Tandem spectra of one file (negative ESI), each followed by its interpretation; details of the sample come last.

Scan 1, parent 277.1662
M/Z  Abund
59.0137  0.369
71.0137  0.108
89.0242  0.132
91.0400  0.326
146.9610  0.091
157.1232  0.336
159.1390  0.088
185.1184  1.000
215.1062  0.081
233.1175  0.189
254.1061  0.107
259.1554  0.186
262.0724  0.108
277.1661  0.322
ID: The ion is C13H25O6-. Collision energy 30.
Peak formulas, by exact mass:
59.0137 C2H3O2-
71.0137 C3H3O2-
89.0242 C3H5O3- (loss of C10H20O3)
91.0400 C3H7O3- (loss of C10H18O3)
157.1232 C9H17O2- (loss of C4H8O4)
159.1390 C9H19O2- (loss of C4H6O4)
185.1184 C10H17O3- (loss of C3H8O3)
259.1554 C13H23O5- (loss of H2O)
277.1661 C13H25O6- precursor

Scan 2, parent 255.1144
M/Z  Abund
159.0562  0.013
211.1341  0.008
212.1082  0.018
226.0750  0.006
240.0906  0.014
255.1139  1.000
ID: The ion is C15H15N2O2-. Collision energy 10.
Possible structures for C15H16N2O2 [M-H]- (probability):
CCC1=c2cc3c(c(=O)n2C(=O)C1C)=NC(C)=C3C 0.18
7-methoxy-1,2,3,4-tetrahydroacridine-9-carboxamide, COc1ccc2nc3c(c(C(N)=O)c2c1)CCCC3 0.04
something else 0.78
Peak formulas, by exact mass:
159.0562 C9H7N2O- (loss of C6H8O)
212.1082 C14H14NO- (loss of HNCO)
226.0750 C13H10N2O2-•
240.0906 C14H12N2O2-•
255.1139 C15H15N2O2- precursor

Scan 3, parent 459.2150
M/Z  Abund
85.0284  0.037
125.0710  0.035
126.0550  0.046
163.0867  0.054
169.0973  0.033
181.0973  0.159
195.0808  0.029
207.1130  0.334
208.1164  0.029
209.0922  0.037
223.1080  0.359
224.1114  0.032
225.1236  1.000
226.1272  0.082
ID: Ion formula probably C25H27N6O3-. Collision energy 50.
Possible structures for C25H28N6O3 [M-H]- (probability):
CCCc1nc(C(C)(C)O)c(C(=O)OC)n1Cc1ccc(-c2ccccc2-c2nn[nH]n2)cc1 0.20
CC(O)CCC1=NC2(CCC(O)C2)C(=O)N1Cc1ccc(-c2ccccc2-c2nn[nH]n2)cc1 0.06
CCOC(=O)c1c(C(C)(C)O)nc(CC)n1Cc1ccc(-c2ccccc2-c2nn[nH]n2)cc1 0.03
something else 0.71
Peak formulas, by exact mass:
163.0867 C9H11N2O-
181.0973 C9H13N2O2-
207.1130 C11H15N2O2-
223.1080 C11H15N2O3-
225.1236 C11H17N2O3-

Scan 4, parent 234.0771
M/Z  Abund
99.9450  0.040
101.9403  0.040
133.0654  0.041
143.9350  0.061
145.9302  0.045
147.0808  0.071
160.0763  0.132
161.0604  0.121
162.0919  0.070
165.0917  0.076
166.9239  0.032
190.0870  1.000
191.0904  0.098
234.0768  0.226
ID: C12H12NO4-; most likely C12H13NO4 as [M-H]-. No structure assigned. Collision energy 20.
Peak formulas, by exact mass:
133.0654 C9H9O- (loss of C3H3NO3)
147.0808 C10H11O- (loss of C2HNO3)
160.0763 C10H10NO- (loss of C2H2O3)
161.0604 C10H9O2- (loss of C2H3NO2)
162.0919 C10H12NO- (loss of C2O3)
190.0870 C11H12NO2- (loss of CO2)
234.0768 C12H12NO4- precursor

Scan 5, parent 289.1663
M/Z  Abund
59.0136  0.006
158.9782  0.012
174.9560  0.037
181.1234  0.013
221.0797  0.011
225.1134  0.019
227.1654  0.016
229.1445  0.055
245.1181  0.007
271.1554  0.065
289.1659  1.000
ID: The ion is C14H25O6-. Collision energy 15.
Peak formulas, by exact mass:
59.0136 C2H3O2-
181.1234 C11H17O2- (loss of C3H8O4)
225.1134 C12H17O4- (loss of C2H8O2)
227.1654 C13H23O3- (loss of CH2O3)
229.1445 C12H21O4- (loss of C2H4O2)
271.1554 C14H23O5- (loss of H2O)
289.1659 C14H25O6- precursor

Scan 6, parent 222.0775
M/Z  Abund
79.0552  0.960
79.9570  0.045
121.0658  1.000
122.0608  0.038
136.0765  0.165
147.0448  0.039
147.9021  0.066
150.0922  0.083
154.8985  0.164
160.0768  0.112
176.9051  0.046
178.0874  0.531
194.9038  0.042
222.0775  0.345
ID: C11H12NO4-; most likely C11H13NO4 as [M-H]-. No structure assigned. Collision energy 20.
Peak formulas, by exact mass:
79.0552 C6H7- (loss of C5H5NO4)
121.0658 C8H9O- (loss of C3H3NO3)
136.0765 C8H10NO- (loss of C3H2O3)
150.0922 C9H12NO- (loss of C2O3)
160.0768 C10H10NO- (loss of CH2O3)
178.0874 C10H12NO2- (loss of CO2)
222.0775 C11H12NO4- precursor

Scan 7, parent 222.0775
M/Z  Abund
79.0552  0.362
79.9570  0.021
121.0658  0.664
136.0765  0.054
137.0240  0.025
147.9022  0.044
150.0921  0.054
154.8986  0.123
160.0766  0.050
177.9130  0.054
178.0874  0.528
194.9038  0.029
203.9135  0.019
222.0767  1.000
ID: C11H12NO4-; most likely C11H13NO4 as [M-H]-. No structure assigned. Collision energy 15.
Peak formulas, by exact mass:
79.0552 C6H7- (loss of C5H5NO4)
121.0658 C8H9O- (loss of C3H3NO3)
136.0765 C8H10NO- (loss of C3H2O3)
150.0921 C9H12NO- (loss of C2O3)
160.0766 C10H10NO- (loss of CH2O3)
178.0874 C10H12NO2- (loss of CO2)
222.0767 C11H12NO4- precursor

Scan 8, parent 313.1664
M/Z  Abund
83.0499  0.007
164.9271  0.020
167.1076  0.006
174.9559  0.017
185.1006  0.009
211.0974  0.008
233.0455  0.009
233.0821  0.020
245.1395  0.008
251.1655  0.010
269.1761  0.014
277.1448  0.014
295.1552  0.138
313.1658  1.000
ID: C16H25O6-; most likely C16H26O6 as [M-H]-. No structure assigned. Collision energy 20.
Possible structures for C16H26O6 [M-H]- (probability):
6,11-dioxohexadecanedioic acid, O=C(O)CCCCC(=O)CCCCC(=O)CCCCC(=O)O 0.34
something else 0.66
Peak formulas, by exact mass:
83.0499 C5H7O-
167.1076 C10H15O2- (loss of C6H10O4)
211.0974 C11H15O4- (loss of C5H10O2)
233.0821 C13H13O4- (loss of C3H12O2)
245.1395 C12H21O5- (loss of C4H4O)
251.1655 C15H23O3- (loss of CH2O3)
269.1761 C15H25O4- (loss of CO2)
277.1448 C16H21O4- (loss of 2 H2O)
295.1552 C16H23O5- (loss of H2O)
313.1658 C16H25O6- precursor

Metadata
Study organism: Homo sapiens
Dataset: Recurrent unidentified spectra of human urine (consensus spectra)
